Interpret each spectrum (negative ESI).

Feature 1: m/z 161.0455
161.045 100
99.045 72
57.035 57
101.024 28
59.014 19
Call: The ion is C6H9O5-. Class: Fatty Acyls. Estimated probability 1.00.
Peak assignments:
161.045 = C6H9O5- precursor
101.024 = C4H5O3-
99.045 = C5H7O2-
59.014 = C2H3O2-
57.035 = C3H5O-

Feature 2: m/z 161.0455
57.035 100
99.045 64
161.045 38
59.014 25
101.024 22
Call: The ion is C6H9O5-. Class: Fatty Acyls. Estimated probability 1.00.
Peak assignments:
161.045 = C6H9O5- precursor
101.024 = C4H5O3-
99.045 = C5H7O2-
59.014 = C2H3O2-
57.035 = C3H5O-

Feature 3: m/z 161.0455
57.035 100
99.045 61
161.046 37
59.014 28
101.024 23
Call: The ion is C6H9O5-. Class: Fatty Acyls. Estimated probability 1.00.
Peak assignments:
161.046 = C6H9O5- precursor
101.024 = C4H5O3-
99.045 = C5H7O2-
59.014 = C2H3O2-
57.035 = C3H5O-

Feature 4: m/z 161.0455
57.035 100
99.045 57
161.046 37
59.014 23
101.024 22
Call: The ion is C6H9O5-. Class: Fatty Acyls. Estimated probability 1.00.
Peak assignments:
161.046 = C6H9O5- precursor
101.024 = C4H5O3-
99.045 = C5H7O2-
59.014 = C2H3O2-
57.035 = C3H5O-

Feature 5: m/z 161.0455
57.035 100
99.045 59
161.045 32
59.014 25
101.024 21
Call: The ion is C6H9O5-. Class: Fatty Acyls. Estimated probability 1.00.
Peak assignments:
161.045 = C6H9O5- precursor
101.024 = C4H5O3-
99.045 = C5H7O2-
59.014 = C2H3O2-
57.035 = C3H5O-

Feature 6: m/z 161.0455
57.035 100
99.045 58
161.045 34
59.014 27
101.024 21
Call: The ion is C6H9O5-. Class: Fatty Acyls. Estimated probability 1.00.
Peak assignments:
161.045 = C6H9O5- precursor
101.024 = C4H5O3-
99.045 = C5H7O2-
59.014 = C2H3O2-
57.035 = C3H5O-

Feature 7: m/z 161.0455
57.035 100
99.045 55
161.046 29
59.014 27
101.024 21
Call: The ion is C6H9O5-. Class: Fatty Acyls. Estimated probability 1.00.
Peak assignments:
161.046 = C6H9O5- precursor
101.024 = C4H5O3-
99.045 = C5H7O2-
59.014 = C2H3O2-
57.035 = C3H5O-

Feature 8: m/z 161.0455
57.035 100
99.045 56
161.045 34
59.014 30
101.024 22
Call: The ion is C6H9O5-. Class: Fatty Acyls. Estimated probability 1.00.
Peak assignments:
161.045 = C6H9O5- precursor
101.024 = C4H5O3-
99.045 = C5H7O2-
59.014 = C2H3O2-
57.035 = C3H5O-

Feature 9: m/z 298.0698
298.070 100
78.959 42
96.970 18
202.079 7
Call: C9H17NO8P-; most likely C9H18NO8P as [M-H]-. No structure assigned. Estimated probability 0.98.
Chance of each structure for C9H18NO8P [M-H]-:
Phosphopantothenic acid, CC(C)(COP(=O)(O)O)C(O)C(=O)NCCC(=O)O: 0.39
CC(=O)NC1C(O)CC(COP(=O)(O)O)C(O)C1O: 0.05
CC(NC(=O)C(O)C(C)(C)COP(=O)(O)O)C(=O)O: 0.05
something else: 0.51
Peak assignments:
298.070 = C9H17NO8P- precursor
96.970 = H2O4P-
78.959 = O3P-

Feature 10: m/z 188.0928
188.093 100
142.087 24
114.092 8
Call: The ion is C8H14NO4-. Estimated probability 1.00.
Peak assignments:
188.093 = C8H14NO4- precursor
142.087 = C7H12NO2-
114.092 = C6H12NO-

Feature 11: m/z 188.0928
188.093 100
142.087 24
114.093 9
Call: The ion is C8H14NO4-. Estimated probability 1.00.
Peak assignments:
188.093 = C8H14NO4- precursor
142.087 = C7H12NO2-
114.093 = C6H12NO-

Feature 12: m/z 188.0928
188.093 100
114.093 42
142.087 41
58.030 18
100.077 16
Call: The ion is C8H14NO4-. Estimated probability 1.00.
Peak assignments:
188.093 = C8H14NO4- precursor
142.087 = C7H12NO2-
114.093 = C6H12NO-
100.077 = C5H10NO-
58.030 = C2H4NO-
